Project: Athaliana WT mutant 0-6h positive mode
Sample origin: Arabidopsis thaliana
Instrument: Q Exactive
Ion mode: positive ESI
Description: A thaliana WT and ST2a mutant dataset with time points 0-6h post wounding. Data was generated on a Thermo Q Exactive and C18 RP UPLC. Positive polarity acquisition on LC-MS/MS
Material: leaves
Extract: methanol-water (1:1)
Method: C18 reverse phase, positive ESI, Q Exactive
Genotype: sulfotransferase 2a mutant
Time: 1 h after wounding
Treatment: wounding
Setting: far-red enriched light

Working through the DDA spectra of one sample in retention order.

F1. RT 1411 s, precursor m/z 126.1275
126.128:999[C8H16N+ precursor] 120.981:34 113.964:49 102.971:80 102.948:40 85.051:51 84.960:471 84.081:37[C5H10N+ loss of C3H6] 84.056:73 84.045:40 83.086:902[C6H11+ loss of C2H5N] 56.965:110 56.050:35 55.055:864[C4H7+ loss of C4H9N]
Interpretation: Composition C8H16N+; not identified further.

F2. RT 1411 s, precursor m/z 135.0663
135.066:999[C6H7N4+ precursor] 118.040:37[C6H4N3+ loss of NH3] 108.056:39[C5H6N3+ loss of HCN] 107.086:11 94.040:36[C4H4N3+ loss of C2H3N] 93.045:180[C5H5N2+ loss of CH2N2] 91.055:13 91.029:30[C5H3N2+ loss of CH4N2] 81.045:20[C4H5N2+ loss of C2H2N2] 79.055:14 68.050:38[C4H6N+ loss of C2HN3] 68.025:45 67.030:119[C3H3N2+ loss of C3H4N2] 66.034:55[C4H4N+ loss of C2H3N3]
Interpretation: C6H7N4+; most likely C6H6N4 as [M+H]+. No structure assigned.
Candidates for C6H6N4 [M+H]+, with the chance of each: (4-methylpyrimidin-2-yl)cyanamide, Cc1ccnc(NC#N)n1, p=13% | 2,5-dimethylimidazo[4,5-d]imidazole, CC1=NC2=NC(C)=NC2=N1, p=4% | other, p=83%

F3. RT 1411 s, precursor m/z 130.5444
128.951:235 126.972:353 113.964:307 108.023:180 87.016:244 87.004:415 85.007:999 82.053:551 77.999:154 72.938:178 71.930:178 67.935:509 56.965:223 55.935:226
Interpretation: Not annotated.

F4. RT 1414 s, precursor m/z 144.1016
144.102:123[C7H14NO2+ precursor] 120.024:59 116.107:54[C6H14NO+ loss of CO] 102.971:47 98.097:999[C6H12N+ loss of CH2O2] 98.061:55[C5H8NO+ loss of C2H6O] 97.008:79 84.960:173 81.070:135[C6H9+ loss of CH5NO2] 72.081:233[C4H10N+ loss of C3H4O2] 70.066:70[C4H8N+ loss of C3H6O2] 69.071:35 56.965:45 55.055:269[C4H7+ loss of C3H7NO2]
Interpretation: Composition C7H14NO2+; not identified further.

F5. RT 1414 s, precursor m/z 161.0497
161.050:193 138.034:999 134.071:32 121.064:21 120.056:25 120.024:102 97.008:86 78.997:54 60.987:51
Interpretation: Not annotated.

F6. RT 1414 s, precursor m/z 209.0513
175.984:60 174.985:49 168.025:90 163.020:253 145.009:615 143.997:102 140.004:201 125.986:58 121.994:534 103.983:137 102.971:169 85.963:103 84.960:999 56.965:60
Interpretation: Unknown.

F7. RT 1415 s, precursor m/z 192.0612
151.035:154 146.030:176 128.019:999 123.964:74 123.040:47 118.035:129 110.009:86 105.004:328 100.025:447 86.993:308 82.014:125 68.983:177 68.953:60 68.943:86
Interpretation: No confident match or formula.

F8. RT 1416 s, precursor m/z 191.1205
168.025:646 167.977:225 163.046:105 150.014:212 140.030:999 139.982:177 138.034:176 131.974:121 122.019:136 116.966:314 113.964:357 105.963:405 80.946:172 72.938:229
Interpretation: Not annotated.
